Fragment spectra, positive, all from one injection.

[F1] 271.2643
55.0553 11 C4H7+
57.0710 53 C4H9+
59.0502 4 C3H7O+
67.0551 2 C5H7+
69.0708 25 C5H9+
71.0502 2
71.0865 34 C5H11+
73.0656 5 C4H9O+
81.0707 7 C6H9+
83.0501 1
83.0864 17 C6H11+
85.1021 15 C6H13+
89.0605 5
93.0706 2
95.0863 7 C7H11+
97.0654 5 C6H9O+
97.1019 14 C7H13+
101.0604 1
103.0759 37 C5H11O2+
107.0862 5 C8H11+
109.1016 2 C8H13+
111.0809 5 C7H11O+
111.1173 2
115.0758 2 C6H11O2+
117.0914 22 C6H13O2+
121.1018 3 C9H13+
125.0963 5 C8H13O+
131.1067 5 C7H15O2+
135.1172 6 C10H15+
139.1122 2
145.1222 2
149.1326 2 C11H17+
159.1388 1
163.1476 2
190.8685 1
271.2631 100 C17H35O2+ (precursor)
Which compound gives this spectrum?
Likely formula C17H34O2 ([M+H]+, ion C17H35O2+). Class: Fatty Acyls. Estimated probability 0.99. RT 25.3 min.
Candidates for C17H34O2 [M+H]+, with the chance of each: 0.38 Methyl hexadecanoate, CCCCCCCCCCCCCCCC(=O)OC; 0.62 other

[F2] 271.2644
55.0553 10 C4H7+
57.0710 48 C4H9+
59.0500 1
67.0552 5 C5H7+
69.0709 16 C5H9+
71.0500 2 C4H7O+
71.0865 29 C5H11+
73.0656 5 C4H9O+
79.0550 1
81.0705 7 C6H9+
83.0499 1
83.0864 19 C6H11+
85.1020 13 C6H13+
89.0603 6
93.0706 3 C7H9+
95.0861 7 C7H11+
97.0654 7 C6H9O+
97.1019 12 C7H13+
103.0760 40 C5H11O2+
107.0861 2
109.1016 3 C8H13+
111.0807 5 C7H11O+
111.1169 1
115.0760 2 C6H11O2+
117.0915 18 C6H13O2+
121.1016 5 C9H13+
123.1172 1
125.0966 2
131.1066 5 C7H15O2+
135.1171 6 C10H15+
139.1119 2 C9H15O+
145.1229 2 C8H17O2+
149.1326 3 C11H17+
153.1268 2
252.9581 1
271.2632 100 C17H35O2+ (precursor)
Annotation?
Ion formula C17H35O2+; adduct and structure open. Class: Fatty Acyls. Estimated probability 1.00. RT 25.2 min.

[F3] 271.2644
55.0553 9 C4H7+
57.0345 1
57.0710 48 C4H9+
59.0501 3 C3H7O+
67.0551 3 C5H7+
69.0709 23 C5H9+
71.0865 25 C5H11+
73.0656 6 C4H9O+
81.0707 9 C6H9+
83.0501 2 C5H7O+
83.0863 16 C6H11+
85.1020 15 C6H13+
87.0815 1
89.0604 5
93.0709 2
95.0861 6 C7H11+
97.0654 6 C6H9O+
97.1016 12 C7H13+
101.0600 2
103.0760 39 C5H11O2+
107.0859 2 C8H11+
109.1022 2 C8H13+
111.0807 5 C7H11O+
111.1174 3 C8H15+
115.0753 2
117.0915 22 C6H13O2+
121.1014 7 C9H13+
125.0963 2 C8H13O+
131.1068 7 C7H15O2+
135.1165 5
139.1115 5
149.1327 5 C11H17+
153.1275 2
173.1548 2 C10H21O2+ (loss of C7H14)
219.8860 2
271.2632 100 C17H35O2+ (precursor)
What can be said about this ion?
Likely formula C17H34O2 ([M+H]+, ion C17H35O2+). Class: Fatty Acyls. Estimated probability 0.99. RT 25.2 min.
Candidates for C17H34O2 [M+H]+, with the chance of each: 0.38 Methyl hexadecanoate, CCCCCCCCCCCCCCCC(=O)OC; 0.62 other

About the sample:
Species: Streptomyces coelicolor
Acquired on: Diones UltiMate 3000
Study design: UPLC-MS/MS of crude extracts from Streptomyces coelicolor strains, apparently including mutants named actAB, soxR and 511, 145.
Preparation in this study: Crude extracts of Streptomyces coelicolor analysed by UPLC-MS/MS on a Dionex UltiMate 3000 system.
Project: Streptomyces data August 2019
Repository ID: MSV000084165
